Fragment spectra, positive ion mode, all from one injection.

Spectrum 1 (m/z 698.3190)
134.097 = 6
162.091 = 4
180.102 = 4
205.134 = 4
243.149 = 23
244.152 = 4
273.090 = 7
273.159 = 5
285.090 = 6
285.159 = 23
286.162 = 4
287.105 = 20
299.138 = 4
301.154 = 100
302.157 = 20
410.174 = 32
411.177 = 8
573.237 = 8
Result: C35H48N5O8S+; most likely C35H47N5O8S as [M+H]+. No structure assigned. Class: Tetrapyrroles and derivatives. Retention 241 s.
Ranked candidates for C35H47N5O8S [M+H]+: 6% C=CC1=C(C)C(Cc2[nH]c(Cc3[nH]c(CC4NC(=O)C(C)=C4CC)c(C)c3CCC(=O)NCCS(=O)(=O)O)c(CCC(=O)O)c2C)NC1=O (in silico) | 4% C=CC1=C(C)C(Cc2[nH]c(Cc3[nH]c(CC4NC(=O)C(CC)=C4C)c(C)c3CCC(=O)NCCS(=O)(=O)O)c(CCC(=O)O)c2C)NC1=O (in silico) | 90% something else

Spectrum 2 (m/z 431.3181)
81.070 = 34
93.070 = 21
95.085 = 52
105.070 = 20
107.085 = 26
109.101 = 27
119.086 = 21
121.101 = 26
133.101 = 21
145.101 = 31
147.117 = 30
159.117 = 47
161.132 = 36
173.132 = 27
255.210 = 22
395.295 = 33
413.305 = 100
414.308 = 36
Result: The ion is C27H43O4+. Class: Steroids and steroid derivatives. Retention 242 s.

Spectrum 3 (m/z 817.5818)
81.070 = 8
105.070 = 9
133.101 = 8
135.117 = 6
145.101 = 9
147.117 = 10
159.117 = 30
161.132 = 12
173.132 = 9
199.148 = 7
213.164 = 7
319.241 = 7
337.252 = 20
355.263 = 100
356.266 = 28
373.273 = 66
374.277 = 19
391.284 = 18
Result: The ion is C48H81O10+. Retention 251 s.
Ranked candidates for C24H40O5 [2M+H]+: 30% Muricholic acid, CC(CCC(=O)O)C1CCC2C3C(O)C(O)C4CC(O)CCC4(C)C3CCC12C | 70% something else

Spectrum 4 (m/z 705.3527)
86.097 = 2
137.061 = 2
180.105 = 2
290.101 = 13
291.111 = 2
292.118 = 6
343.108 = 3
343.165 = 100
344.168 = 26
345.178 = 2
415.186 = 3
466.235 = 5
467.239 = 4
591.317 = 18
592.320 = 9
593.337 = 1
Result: Unknown. Retention 253 s.

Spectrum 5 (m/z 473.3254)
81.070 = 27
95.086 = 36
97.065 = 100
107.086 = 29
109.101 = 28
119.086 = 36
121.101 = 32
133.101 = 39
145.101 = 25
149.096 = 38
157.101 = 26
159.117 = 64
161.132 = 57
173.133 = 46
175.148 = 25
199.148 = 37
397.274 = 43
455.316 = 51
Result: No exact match. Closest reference: Asiatic Acid, CC1CCC2(C(=O)O)CCC3(C)C(=CCC4C5(C)CC(O)C(O)C(C)(CO)C5CCC43C)C2C1C ([M+H-H2O]+ 471.3469), shifted by +1.9793 (+O -CH2). Ion formula C29H45O5+. Treat the relationship as a lead only. Retention 255 s.

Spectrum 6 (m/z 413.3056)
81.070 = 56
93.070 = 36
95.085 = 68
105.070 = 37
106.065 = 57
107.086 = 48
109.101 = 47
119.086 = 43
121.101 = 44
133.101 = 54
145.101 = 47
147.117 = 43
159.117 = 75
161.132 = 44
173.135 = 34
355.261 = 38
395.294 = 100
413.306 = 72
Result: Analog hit: 9-acetyl-17-hydroxy-10,14-dimethyl-20-oxahexacyclo[11.9.0.0<2,10>.0<4,9>.0<14, 19>.0<19,21>]docosane | CC(=O)C12CCCCC1CC1C3CC4OC45CC(O)CCC5(C)C3CCC12C | [M+H-H2O]+ | delta +44.0262 | +C2H4O. That gives C27H41O3+. Treat the relationship as a lead only. Retention 256 s.

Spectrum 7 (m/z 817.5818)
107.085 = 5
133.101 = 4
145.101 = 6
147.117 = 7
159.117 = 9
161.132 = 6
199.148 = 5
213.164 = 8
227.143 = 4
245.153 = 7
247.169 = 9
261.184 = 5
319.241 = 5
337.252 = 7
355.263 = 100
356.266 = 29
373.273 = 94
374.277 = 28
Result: The ion is C48H81O10+. Class: Steroids and steroid derivatives. Retention 262 s.
Ranked candidates for C24H40O5 [2M+H]+: 30% cholic acid, CC(CCC(=O)O)C1CCC2C3C(O)CC4CC(O)CCC4(C)C3CC(O)C12C | 70% something else

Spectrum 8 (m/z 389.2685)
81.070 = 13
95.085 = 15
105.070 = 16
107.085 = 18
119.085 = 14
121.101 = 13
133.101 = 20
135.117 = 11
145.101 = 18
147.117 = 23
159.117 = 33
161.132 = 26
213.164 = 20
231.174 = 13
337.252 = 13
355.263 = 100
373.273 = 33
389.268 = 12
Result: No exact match. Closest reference: Muricholic acid, CC(CCC(=O)O)C1CCC2C3C(O)C(O)C4CC(O)CCC4(C)C3CCC12C ([M+H-2H2O]+ 373.2737), shifted by +15.9949 (+O). That gives C24H37O4+. Reads as an extra oxygen (hydroxylated or oxidized form). The formula is firmer than the structure. Retention 262 s.

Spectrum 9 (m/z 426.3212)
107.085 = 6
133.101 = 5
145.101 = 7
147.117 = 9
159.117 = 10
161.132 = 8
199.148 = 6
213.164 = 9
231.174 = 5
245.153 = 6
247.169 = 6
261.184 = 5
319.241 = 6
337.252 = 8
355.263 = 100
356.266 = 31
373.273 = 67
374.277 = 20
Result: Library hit: cholic acid; C24H40O5; [M+NH4]+; CC(CCC(=O)O)C1CCC2C3C(O)CC4CC(O)CCC4(C)C3CC(O)C12C. (Steroids and steroid derivatives). Retention 265 s.

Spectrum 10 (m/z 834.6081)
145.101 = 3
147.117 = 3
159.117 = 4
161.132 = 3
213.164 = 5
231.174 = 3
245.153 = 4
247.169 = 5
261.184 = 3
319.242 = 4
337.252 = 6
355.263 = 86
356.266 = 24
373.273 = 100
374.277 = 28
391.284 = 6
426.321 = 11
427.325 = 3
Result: Ion formula probably C48H84NO10+. Retention 268 s.

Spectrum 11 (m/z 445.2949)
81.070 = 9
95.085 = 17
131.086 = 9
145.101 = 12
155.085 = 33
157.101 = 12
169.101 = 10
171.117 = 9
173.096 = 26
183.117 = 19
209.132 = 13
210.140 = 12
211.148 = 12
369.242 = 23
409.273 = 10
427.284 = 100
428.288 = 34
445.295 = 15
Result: The ion is C27H41O5+. Class: Steroids and steroid derivatives. Retention 274 s.

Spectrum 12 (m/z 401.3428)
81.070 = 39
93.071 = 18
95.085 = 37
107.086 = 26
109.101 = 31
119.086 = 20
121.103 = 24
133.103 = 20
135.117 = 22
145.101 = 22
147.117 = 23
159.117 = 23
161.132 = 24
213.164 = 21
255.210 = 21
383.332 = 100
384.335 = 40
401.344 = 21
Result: The ion is C27H45O2+. Class: Steroids and steroid derivatives. Retention 274 s.

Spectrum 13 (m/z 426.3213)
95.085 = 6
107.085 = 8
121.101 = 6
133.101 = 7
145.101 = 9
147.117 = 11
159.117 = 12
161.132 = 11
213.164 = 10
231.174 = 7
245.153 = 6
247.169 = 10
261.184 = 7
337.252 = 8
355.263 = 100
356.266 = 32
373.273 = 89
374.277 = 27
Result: [M+NH4]+ of cholic acid (C24H40O5); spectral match. CC(CCC(=O)O)C1CCC2C3C(O)CC4CC(O)CCC4(C)C3CC(O)C12C Stereochemistry is not determined. Retention 275 s.

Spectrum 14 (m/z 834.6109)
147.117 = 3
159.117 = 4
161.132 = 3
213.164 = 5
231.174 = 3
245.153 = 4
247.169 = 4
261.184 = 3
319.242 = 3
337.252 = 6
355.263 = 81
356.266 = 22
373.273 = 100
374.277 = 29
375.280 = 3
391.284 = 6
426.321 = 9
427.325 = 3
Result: Ion formula probably C48H84NO10+. Retention 278 s.

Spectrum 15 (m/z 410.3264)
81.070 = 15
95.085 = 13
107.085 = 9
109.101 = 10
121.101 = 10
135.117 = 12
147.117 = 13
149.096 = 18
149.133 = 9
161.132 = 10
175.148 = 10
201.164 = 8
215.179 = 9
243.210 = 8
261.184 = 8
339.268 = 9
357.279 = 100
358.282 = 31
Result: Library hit: ChenoDeoxyCholic acid; C24H40O4; [M+NH4]+; CC12CCC3C(C(O)CC4CC(O)CCC43C)C1CCC2C(C)CCC(=O)O. Could also be Deoxycholic acid (CC(CCC(=O)O)C1CCC2C3CCC4CC(O)CCC4(C)C3CC(O)C12C). Class: Lipids and lipid-like molecules / Steroids and steroid derivatives. Retention 282 s.

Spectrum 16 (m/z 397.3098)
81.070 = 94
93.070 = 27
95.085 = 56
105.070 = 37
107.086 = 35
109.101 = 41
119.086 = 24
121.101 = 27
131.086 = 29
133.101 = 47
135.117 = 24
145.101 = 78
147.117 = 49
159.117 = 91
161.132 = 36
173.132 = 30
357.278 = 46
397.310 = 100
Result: The ion is C27H41O2+. Class: Steroids and steroid derivatives. Retention 283 s.
Ranked candidates: 22% 3beta,7alpha-Dihydroxy-5-cholestenoate, CC(CCCC(C)C1CCC2C3C(O)C=C4CC(O)CCC4(C)C3CCC12C)C(=O)O as [M+H-2H2O]+ | 4% CC(CCCC(C)C1CCC2C3C=CC4=CC(O)CCC4(C)C3CCC12C)C(=O)O as [M+H-H2O]+ | 4% 3beta,4beta-dihydroxycholest-5-en-26-oate, CC(CCCC(C)C1CCC2C3CC=C4C(O)C(O)CCC4(C)C3CCC12C)C(=O)O as [M+H-2H2O]+ | 70% something else

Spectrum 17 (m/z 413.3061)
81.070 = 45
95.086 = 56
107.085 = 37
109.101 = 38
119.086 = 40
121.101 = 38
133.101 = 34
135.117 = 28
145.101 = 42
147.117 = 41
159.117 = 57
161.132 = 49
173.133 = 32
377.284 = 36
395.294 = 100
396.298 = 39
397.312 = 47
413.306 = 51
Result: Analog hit: Latimerol | CC(CCCC(CO)CO)C1CCC2C3C(O)CC4CC(O)CCC4(C)C3CC(O)C12C | [M+H-2H2O]+ | delta -4.0313 | -H4. Ion formula C27H41O3+. Treat the relationship as a lead only. Retention 284 s.

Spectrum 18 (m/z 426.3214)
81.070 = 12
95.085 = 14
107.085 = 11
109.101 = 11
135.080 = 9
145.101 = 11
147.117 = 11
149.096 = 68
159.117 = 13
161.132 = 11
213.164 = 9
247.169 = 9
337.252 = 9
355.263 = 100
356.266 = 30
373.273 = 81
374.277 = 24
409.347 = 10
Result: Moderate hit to cholic acid, C1C(O)CCC2(C)C1CC(O)C1C2CC(O)C2(C)C(C(C)CCC(=O)O)CCC12; C24H40O5 as [M+NH4]+. The formula is firmer than the structure. Belongs to Steroids and steroid derivatives. Retention 286 s.

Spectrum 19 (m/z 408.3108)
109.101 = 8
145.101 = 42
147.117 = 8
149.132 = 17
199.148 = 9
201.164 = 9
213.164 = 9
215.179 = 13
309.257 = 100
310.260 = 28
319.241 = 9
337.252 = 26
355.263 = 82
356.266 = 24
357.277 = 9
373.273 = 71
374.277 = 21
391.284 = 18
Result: [M+NH4]+ of C24H38O4. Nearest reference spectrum 12-Ketolithocholic acid, C1C(O)CCC2(C)C1CCC1C2CC(=O)C2(C)C(C(C)CCC(=O)O)CCC12; the fit is partial, so an isomer is as likely. Retention 286 s.

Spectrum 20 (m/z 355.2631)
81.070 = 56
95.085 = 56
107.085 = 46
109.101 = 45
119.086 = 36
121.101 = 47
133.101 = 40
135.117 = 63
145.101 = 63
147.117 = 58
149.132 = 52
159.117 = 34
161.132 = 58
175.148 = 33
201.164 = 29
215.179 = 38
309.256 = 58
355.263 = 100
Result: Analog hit: ChenoDeoxyCholic acid | CC(CCC(=O)O)C1CCC2C3C(O)CC4CC(O)CCC4(C)C3CCC12C | [M+H-2H2O]+ | delta -2.0157 | -H2. That gives C24H35O2+. Treat the relationship as a lead only. Retention 290 s.

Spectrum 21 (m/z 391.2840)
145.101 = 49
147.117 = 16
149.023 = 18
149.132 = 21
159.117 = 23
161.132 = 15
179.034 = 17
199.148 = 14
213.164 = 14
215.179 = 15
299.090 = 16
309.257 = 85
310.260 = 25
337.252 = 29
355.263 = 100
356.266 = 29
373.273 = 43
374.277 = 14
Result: 12-Ketolithocholic acid, C24H38O4, [M+H]+, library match (level 2). SMILES CC(CCC(=O)O)C1CCC2C3CCC4CC(O)CCC4(C)C3CC(=O)C12C. (Lipids and lipid-like molecules > Steroids and steroid derivatives). Retention 294 s.

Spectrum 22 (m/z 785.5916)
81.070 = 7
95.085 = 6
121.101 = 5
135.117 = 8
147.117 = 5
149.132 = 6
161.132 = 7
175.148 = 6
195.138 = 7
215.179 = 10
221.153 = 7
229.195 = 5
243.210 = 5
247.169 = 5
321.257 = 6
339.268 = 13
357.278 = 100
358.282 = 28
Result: The ion is C48H81O8+. Retention 300 s.
Ranked candidates for C24H40O4 [2M+H]+: 22% ChenoDeoxyCholic acid, CC(CCC(=O)O)C1CCC2C3C(O)CC4CC(O)CCC4(C)C3CCC12C | 15% Deoxycholic acid, CC(CCC(=O)O)C1CCC2C3CCC4CC(O)CCC4(C)C3CC(O)C12C | 12% Hyodeoxycholic acid, CC(CCC(=O)O)C1CCC2C3CC(O)C4CC(O)CCC4(C)C3CCC12C | 9% 1beta,3alpha-Dihydroxy-5beta-cholan-24-oic Acid, CC(CCC(=O)O)C1CCC2C3CCC4CC(O)CC(O)C4(C)C3CCC12C | 8% CC(CCC(=O)O)C1CCC2C3CCC4CC(O)CCC4(C)C3C(O)CC12C | 34% something else

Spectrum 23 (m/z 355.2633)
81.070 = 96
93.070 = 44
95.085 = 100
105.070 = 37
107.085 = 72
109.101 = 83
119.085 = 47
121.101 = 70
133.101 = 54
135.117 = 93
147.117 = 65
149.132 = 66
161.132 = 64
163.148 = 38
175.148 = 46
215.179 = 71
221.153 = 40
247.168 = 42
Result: The ion is C24H35O2+. Class: Steroids and steroid derivatives. Retention 304 s.

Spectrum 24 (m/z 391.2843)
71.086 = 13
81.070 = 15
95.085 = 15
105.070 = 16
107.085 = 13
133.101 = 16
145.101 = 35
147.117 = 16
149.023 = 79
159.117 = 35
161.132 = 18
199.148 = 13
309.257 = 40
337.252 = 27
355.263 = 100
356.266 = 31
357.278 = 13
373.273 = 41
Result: The ion is C24H39O4+. Class: Steroids and steroid derivatives. Retention 305 s.

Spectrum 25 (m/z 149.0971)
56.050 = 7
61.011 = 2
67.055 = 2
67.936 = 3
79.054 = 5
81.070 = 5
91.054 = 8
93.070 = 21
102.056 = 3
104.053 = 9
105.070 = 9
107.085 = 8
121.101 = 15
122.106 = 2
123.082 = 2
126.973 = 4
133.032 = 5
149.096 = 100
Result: The ion is C10H13O+. Retention 306 s.
Ranked candidates for C10H12O [M+H]+: 9% Mesitaldehyde, Cc1cc(C)c(C=O)c(C)c1 | 3% Cuminaldehyde, CC(C)c1ccc(C=O)cc1 | 3% 2,4,5-trimethylbenzaldehyde, Cc1cc(C)c(C=O)cc1C | 85% something else

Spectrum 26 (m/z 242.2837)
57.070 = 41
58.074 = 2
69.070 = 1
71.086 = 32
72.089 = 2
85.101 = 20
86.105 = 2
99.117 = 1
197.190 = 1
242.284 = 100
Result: The ion is C16H36N+. Class: Organonitrogen compounds. Retention 310 s.

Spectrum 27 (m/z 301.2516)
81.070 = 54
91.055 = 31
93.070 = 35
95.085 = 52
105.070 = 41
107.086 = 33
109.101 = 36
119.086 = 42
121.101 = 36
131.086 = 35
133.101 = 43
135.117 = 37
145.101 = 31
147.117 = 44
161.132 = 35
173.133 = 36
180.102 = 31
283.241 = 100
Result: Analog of 6-pentadeca-1,3,6,9-tetraenyloxan-2-one (CCCCCC=CCC=CCC=CC=CC1CCCC(=O)O1); mass difference -1.9793, +CH2 -O. Ion C21H33O+, neutral C21H32O. Treat the relationship as a lead only. Retention 314 s.

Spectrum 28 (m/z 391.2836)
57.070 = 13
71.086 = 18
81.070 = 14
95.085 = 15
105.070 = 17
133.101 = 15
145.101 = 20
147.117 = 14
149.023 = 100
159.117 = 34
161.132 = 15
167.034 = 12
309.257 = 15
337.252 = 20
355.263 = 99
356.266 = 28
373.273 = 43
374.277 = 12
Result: The ion is C24H39O4+. Class: Steroids and steroid derivatives. Retention 315 s.

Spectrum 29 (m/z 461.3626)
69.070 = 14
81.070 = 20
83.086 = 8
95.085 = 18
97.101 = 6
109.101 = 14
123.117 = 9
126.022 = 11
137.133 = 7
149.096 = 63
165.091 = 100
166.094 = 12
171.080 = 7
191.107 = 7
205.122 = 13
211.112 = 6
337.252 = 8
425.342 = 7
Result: The ion is C29H49O4+. Retention 317 s.

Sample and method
Organism or sample type: Mus musculus
MS platform: Q-Exactive
Preparation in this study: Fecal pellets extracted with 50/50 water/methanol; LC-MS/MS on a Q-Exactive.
Run details: dose: 4 weeks; medium: high-fat diet; treatment: intermittent hypoxia (IHH); time: collection 7; setting: In chamber; extract: 50/50 water/methanol; latitude and longitude as deposited: 32.84 N, 117.26 W; genotype: LDLR knockout; material: feces; cage: 9
Dataset: Mouse Fecal Metabolites
Keywords: Mouse, Fecal, Feces
Repository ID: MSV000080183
